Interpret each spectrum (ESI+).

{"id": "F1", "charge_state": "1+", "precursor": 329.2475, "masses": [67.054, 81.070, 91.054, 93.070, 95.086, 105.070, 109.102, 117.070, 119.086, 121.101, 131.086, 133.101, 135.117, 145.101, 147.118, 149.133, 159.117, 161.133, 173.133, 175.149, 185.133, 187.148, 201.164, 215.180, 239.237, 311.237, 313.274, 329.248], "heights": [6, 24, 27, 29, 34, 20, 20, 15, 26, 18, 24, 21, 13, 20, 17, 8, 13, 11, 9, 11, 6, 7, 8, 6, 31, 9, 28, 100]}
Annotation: Ion formula C22H33O2+; adduct and structure open. Retention time: 14.8 min.
Peak assignments: 329.248 = C22H33O2+ (precursor); 311.237 = C22H31O+ (H2O lost); 215.180 = C16H23+; 201.164 = C15H21+; 187.148 = C14H19+; 185.133 = C14H17+; 175.149 = C13H19+; 173.133 = C13H17+; 161.133 = C12H17+; 159.117 = C12H15+; 149.133 = C11H17+; 147.118 = C11H15+; 145.101 = C11H13+; 135.117 = C10H15+; 133.101 = C10H13+; 131.086 = C10H11+; 121.101 = C9H13+; 119.086 = C9H11+; 117.070 = C9H9+; 109.102 = C8H13+; 105.070 = C8H9+; 95.086 = C7H11+; 93.070 = C7H9+; 91.054 = C7H7+; 81.070 = C6H9+; 67.054 = C5H7+

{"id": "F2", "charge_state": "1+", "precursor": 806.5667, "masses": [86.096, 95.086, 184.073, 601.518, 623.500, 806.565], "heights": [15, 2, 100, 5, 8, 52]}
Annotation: Lipid: PC 38:6 (C46H80NO8P, [M+H]+). Retention time: 16.1 min.
Peak assignments: 806.565 = C46H81NO8P+ (precursor); 623.500 = C34H72O7P+; 601.518 = C39H69O4+; 184.073 = C5H15NO4P+; 86.096 = C5H12N+

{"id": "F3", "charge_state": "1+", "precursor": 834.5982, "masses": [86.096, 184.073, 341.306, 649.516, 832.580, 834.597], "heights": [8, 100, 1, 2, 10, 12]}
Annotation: PC 40:6, C48H84NO8P, [M+H]+; phosphatidylcholine by its class-specific fragments. Retention time: 18.2 min.
Peak assignments: 834.597 = C48H85NO8P+ (precursor); 184.073 = C5H15NO4P+; 86.096 = C5H12N+

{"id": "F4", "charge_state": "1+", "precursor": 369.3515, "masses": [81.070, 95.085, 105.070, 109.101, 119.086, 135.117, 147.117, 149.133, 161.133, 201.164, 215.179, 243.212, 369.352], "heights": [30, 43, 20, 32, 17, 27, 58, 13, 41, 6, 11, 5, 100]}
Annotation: Ion formula C27H45+; adduct and structure open. Retention time: 20.2 min.
Peak assignments: 369.352 = C27H45+ (precursor); 243.212 = C18H27+; 215.179 = C16H23+; 201.164 = C15H21+; 161.133 = C12H17+; 149.133 = C11H17+; 147.117 = C11H15+; 135.117 = C10H15+; 119.086 = C9H11+; 109.101 = C8H13+; 105.070 = C8H9+; 95.085 = C7H11+; 81.070 = C6H9+

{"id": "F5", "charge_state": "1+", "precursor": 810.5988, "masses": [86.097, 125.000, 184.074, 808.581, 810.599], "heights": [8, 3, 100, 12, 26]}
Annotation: Ion C46H85NO8P+, likely [M+H]+ of C46H84NO8P; structure open. Retention time: 20.1 min.
Peak assignments: 810.599 = C46H85NO8P+ (precursor); 184.074 = C5H15NO4P+; 86.097 = C5H12N+

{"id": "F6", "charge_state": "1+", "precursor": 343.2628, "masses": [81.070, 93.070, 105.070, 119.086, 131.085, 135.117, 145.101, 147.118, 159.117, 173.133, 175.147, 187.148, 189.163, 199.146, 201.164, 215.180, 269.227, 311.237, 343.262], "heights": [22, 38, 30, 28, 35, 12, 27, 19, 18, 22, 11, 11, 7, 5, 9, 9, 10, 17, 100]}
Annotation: Ion formula C23H35O2+; adduct and structure open. Retention time: 16.7 min.
Peak assignments: 343.262 = C23H35O2+ (precursor); 311.237 = C22H31O+ (CH4O lost); 269.227 = C20H29+ (C3H6O2 lost); 215.180 = C16H23+; 201.164 = C15H21+; 189.163 = C14H21+; 187.148 = C14H19+; 173.133 = C13H17+; 159.117 = C12H15+; 147.118 = C11H15+; 145.101 = C11H13+; 135.117 = C10H15+; 131.085 = C10H11+; 119.086 = C9H11+; 105.070 = C8H9+; 93.070 = C7H9+; 81.070 = C6H9+

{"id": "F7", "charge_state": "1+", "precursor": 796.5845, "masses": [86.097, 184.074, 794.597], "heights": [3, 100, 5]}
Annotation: Ion C45H83NO8P+, likely [M+H]+ of C45H82NO8P; structure open. Retention time: 16.6 min.
Peak assignments: 184.074 = C5H15NO4P+

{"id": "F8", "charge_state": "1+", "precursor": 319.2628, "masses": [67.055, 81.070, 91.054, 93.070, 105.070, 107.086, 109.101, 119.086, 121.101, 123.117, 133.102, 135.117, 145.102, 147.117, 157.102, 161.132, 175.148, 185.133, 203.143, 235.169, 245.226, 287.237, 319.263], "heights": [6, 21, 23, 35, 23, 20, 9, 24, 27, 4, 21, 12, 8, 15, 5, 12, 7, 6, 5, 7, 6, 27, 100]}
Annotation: Ion formula C21H35O2+; adduct and structure open. Retention time: 17.0 min.
Peak assignments: 319.263 = C21H35O2+ (precursor); 287.237 = C20H31O+ (CH4O lost); 245.226 = C18H29+ (C3H6O2 lost); 235.169 = C15H23O2+ (C6H12 lost); 203.143 = C14H19O+; 175.148 = C13H19+; 161.132 = C12H17+; 157.102 = C12H13+; 147.117 = C11H15+; 145.102 = C11H13+; 135.117 = C10H15+; 133.102 = C10H13+; 123.117 = C9H15+; 121.101 = C9H13+; 119.086 = C9H11+; 109.101 = C8H13+; 107.086 = C8H11+; 105.070 = C8H9+; 93.070 = C7H9+; 91.054 = C7H7+; 81.070 = C6H9+; 67.055 = C5H7+

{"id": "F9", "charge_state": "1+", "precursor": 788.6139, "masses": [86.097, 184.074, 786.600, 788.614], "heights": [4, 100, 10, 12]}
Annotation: Ion C44H87NO8P+, likely [M+H]+ of C44H86NO8P; structure open. Class: Glycerophospholipids. Retention time: 21.1 min.
Peak assignments: 788.614 = C44H87NO8P+ (precursor); 184.074 = C5H15NO4P+

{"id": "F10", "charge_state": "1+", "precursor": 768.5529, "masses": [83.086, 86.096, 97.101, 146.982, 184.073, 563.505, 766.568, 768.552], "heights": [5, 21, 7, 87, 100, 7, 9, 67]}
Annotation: Ion formula probably C43H79NO8P+. Retention time: 17.3 min.
Peak assignments: 768.552 = C43H79NO8P+ (precursor); 563.505 = C36H67O4+; 184.073 = C5H15NO4P+; 97.101 = C7H13+; 86.096 = C5H12N+; 83.086 = C6H11+

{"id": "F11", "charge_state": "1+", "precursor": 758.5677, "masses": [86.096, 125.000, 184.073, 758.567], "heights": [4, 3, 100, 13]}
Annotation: [M+H]+ of PC 34:2, C42H80NO8P. Retention time: 16.2 min.
Peak assignments: 758.567 = C42H81NO8P+ (precursor); 184.073 = C5H15NO4P+; 86.096 = C5H12N+

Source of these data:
Species: Mus musculus
MS platform: impact II
Preparation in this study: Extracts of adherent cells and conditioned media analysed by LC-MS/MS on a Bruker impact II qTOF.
Sample metadata: treatment: unexposed control; time: 3 h post exposure; strain: LA-4; material: conditioned medium
Project: Burkholderia thailandensis-exposed Murine Airway Epithelial and Murine Macrophage Cells and Monocultures
